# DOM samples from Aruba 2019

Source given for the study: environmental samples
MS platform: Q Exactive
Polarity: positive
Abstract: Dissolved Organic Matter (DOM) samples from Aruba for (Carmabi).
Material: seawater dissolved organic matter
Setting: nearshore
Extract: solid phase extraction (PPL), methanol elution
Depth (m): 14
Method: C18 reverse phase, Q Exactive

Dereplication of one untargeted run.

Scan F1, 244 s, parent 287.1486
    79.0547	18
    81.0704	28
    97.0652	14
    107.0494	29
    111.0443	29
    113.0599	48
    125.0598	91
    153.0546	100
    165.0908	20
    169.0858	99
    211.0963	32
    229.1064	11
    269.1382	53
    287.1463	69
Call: Unknown.

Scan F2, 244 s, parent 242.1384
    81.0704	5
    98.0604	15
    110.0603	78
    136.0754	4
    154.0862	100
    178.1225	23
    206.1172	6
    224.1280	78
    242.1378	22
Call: C12H20NO4+; most likely C12H19NO4 as [M+H]+. No structure assigned. Confidence 0.75.
Peaks: 81.0704 = C6H9+ (loss of C6H11NO4); 98.0604 = C5H8NO+ (loss of C7H12O3); 110.0603 = C6H8NO+ (loss of C6H12O3); 154.0862 = C8H12NO2+ (loss of C4H8O2); 178.1225 = C11H16NO+ (loss of CH2O2 + H2O); 206.1172 = C12H16NO2+ (loss of 2 H2O); 224.1280 = C12H18NO3+ (loss of H2O); 242.1378 = C12H20NO4+ (precursor)

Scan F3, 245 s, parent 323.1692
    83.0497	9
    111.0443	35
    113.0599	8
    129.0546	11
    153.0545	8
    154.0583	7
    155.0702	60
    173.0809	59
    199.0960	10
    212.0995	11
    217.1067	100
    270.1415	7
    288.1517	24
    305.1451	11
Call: Ion formula C14H27O8+; adduct and structure open. Confidence 1.00.
Peaks: 83.0497 = C5H7O+; 111.0443 = C6H7O2+; 113.0599 = C6H9O2+; 129.0546 = C6H9O3+ (loss of C8H18O5); 153.0545 = C8H9O3+ (loss of C6H18O5); 155.0702 = C8H11O3+ (loss of C6H16O5); 173.0809 = C8H13O4+ (loss of C6H14O4); 217.1067 = C10H17O5+ (loss of C4H10O3)

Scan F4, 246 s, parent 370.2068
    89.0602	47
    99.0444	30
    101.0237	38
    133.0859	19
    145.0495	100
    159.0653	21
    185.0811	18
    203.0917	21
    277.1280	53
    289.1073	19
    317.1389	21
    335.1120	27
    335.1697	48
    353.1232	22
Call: C15H32NO9+; most likely C15H28O9 as [M+NH4]+. No structure assigned. Confidence 0.98.
Peaks: 89.0602 = C4H9O2+; 99.0444 = C5H7O2+; 101.0237 = C4H5O3+; 133.0859 = C6H13O3+; 145.0495 = C6H9O4+; 159.0653 = C7H11O4+; 185.0811 = C9H13O4+ (loss of C6H19NO5); 203.0917 = C9H15O5+ (loss of C6H17NO4); 277.1280 = C12H21O7+ (loss of C3H11NO2); 335.1697 = C15H27O8+ (loss of H2O + NH3)

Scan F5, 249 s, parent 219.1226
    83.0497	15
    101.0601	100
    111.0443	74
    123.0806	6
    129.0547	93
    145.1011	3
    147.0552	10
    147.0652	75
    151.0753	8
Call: C10H19O5+; most likely C10H18O5 as [M+H]+. No structure assigned. Confidence 0.96.
Structure candidates for C10H18O5 [M+H]+, most likely first: 6-(2-hydroxybutoxy)-6-oxohexanoic acid, CCC(O)COC(=O)CCCCC(=O)O (0.14); 6-(3-hydroxybutoxy)-6-oxohexanoic acid, CC(O)CCOC(=O)CCCCC(=O)O (0.06); AA-BD linear, O=C(O)CCCCC(=O)OCCCCO (0.05); none of these (0.75)
Peaks: 83.0497 = C5H7O+ (loss of C5H12O4); 101.0601 = C5H9O2+ (loss of C5H10O3); 111.0443 = C6H7O2+ (loss of C4H12O3); 123.0806 = C8H11O+ (loss of C2H8O4); 129.0547 = C6H9O3+ (loss of C4H10O2); 147.0652 = C6H11O4+ (loss of C4H8O); 151.0753 = C9H11O2+ (loss of CH8O3)

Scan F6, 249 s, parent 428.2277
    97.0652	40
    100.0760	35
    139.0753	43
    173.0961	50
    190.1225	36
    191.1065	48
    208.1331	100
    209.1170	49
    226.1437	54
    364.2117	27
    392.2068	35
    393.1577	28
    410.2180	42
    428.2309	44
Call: Ion formula C21H34NO8+; adduct and structure open. Confidence 0.95.
Peaks: 97.0652 = C6H9O+; 100.0760 = C5H10NO+; 139.0753 = C8H11O2+; 173.0961 = C12H13O+; 190.1225 = C12H16NO+; 191.1065 = C12H15O2+; 208.1331 = C12H18NO2+; 209.1170 = C12H17O3+; 226.1437 = C12H20NO3+; 364.2117 = C20H30NO5+ (loss of CH2O2 + H2O); 392.2068 = C21H30NO6+ (loss of 2 H2O); 410.2180 = C21H32NO7+ (loss of H2O); 428.2309 = C21H34NO8+ (precursor)

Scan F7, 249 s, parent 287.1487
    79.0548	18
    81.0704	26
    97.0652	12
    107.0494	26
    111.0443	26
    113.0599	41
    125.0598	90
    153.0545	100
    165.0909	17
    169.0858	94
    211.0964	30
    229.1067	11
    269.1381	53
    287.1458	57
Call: Not annotated.

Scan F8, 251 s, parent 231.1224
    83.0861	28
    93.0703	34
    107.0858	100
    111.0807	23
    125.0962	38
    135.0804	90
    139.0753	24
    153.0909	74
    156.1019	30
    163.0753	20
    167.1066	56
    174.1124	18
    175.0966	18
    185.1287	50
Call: C11H19O5+; most likely C11H18O5 as [M+H]+. No structure assigned. Confidence 0.96.
Peaks: 83.0861 = C6H11+ (loss of C5H8O5); 93.0703 = C7H9+ (loss of C4H10O5); 107.0858 = C8H11+ (loss of C3H8O5); 111.0807 = C7H11O+ (loss of C4H8O4); 125.0962 = C8H13O+ (loss of C3H6O4); 135.0804 = C9H11O+ (loss of C2H8O4); 139.0753 = C8H11O2+ (loss of C3H8O3); 153.0909 = C9H13O2+ (loss of C2H6O3); 163.0753 = C10H11O2+ (loss of CH8O3); 167.1066 = C10H15O2+ (loss of CH2O2 + H2O); 175.0966 = C8H15O4+ (loss of C3H4O)
